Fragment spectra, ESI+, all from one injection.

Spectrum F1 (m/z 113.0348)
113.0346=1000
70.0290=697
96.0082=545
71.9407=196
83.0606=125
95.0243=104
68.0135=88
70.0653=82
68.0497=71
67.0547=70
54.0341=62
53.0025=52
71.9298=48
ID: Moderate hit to Uracil, O=c1cc[nH]c(=O)[nH]1; C4H4N2O2 as [M+H]+. The formula is firmer than the structure. Class: Organoheterocyclic compounds / Diazines. Retention time: 378 s.

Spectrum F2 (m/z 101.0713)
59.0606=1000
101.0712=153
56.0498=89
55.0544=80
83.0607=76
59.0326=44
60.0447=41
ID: Peaks explained: 83.0607 C4H7N2+, 60.0447 C2H6NO+, 59.0606 C2H7N2+, 56.0498 C3H6N+. C4H9N2O+; most likely C4H8N2O as [M+H]+. No structure assigned. Estimated probability 0.89. Retention time: 342 s.

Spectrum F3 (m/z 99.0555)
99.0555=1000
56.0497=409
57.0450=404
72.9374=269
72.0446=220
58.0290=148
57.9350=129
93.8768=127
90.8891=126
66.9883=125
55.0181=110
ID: Ion formula C4H7N2O+; adduct and structure open. Estimated probability 0.98. Retention time: 226 s.

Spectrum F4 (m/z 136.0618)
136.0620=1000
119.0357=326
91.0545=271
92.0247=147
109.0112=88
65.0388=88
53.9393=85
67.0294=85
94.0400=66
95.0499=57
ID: Ion formula C5H6N5+; adduct and structure open. Estimated probability 1.00. Retention time: 327 s.

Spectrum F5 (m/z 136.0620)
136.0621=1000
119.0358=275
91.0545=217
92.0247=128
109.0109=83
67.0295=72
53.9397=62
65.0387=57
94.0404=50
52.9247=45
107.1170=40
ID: Ion formula C5H6N5+; adduct and structure open. Likely class: Imidazopyrimidines. Estimated probability 1.00. Retention time: 365 s.

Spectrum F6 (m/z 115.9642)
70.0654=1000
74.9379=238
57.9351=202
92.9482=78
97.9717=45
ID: Unassigned. Retention time: 377 s.

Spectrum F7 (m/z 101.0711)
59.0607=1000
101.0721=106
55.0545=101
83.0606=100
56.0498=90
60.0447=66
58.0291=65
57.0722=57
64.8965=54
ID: Ion formula C4H9N2O+; adduct and structure open. Estimated probability 0.95. Retention time: 427 s.

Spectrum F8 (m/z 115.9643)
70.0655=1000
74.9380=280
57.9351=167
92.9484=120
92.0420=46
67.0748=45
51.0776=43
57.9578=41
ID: Unknown. Retention time: 288 s.

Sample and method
Instrument: Orbitrap Fusion Lumos
Preparation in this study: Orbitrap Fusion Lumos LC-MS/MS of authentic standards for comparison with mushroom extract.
Study design: Aryl hydrocarbon receptor modulators were sought in white button mushrooms.
Run type: standard
Material: 2-mercaptobenzothiazole
Data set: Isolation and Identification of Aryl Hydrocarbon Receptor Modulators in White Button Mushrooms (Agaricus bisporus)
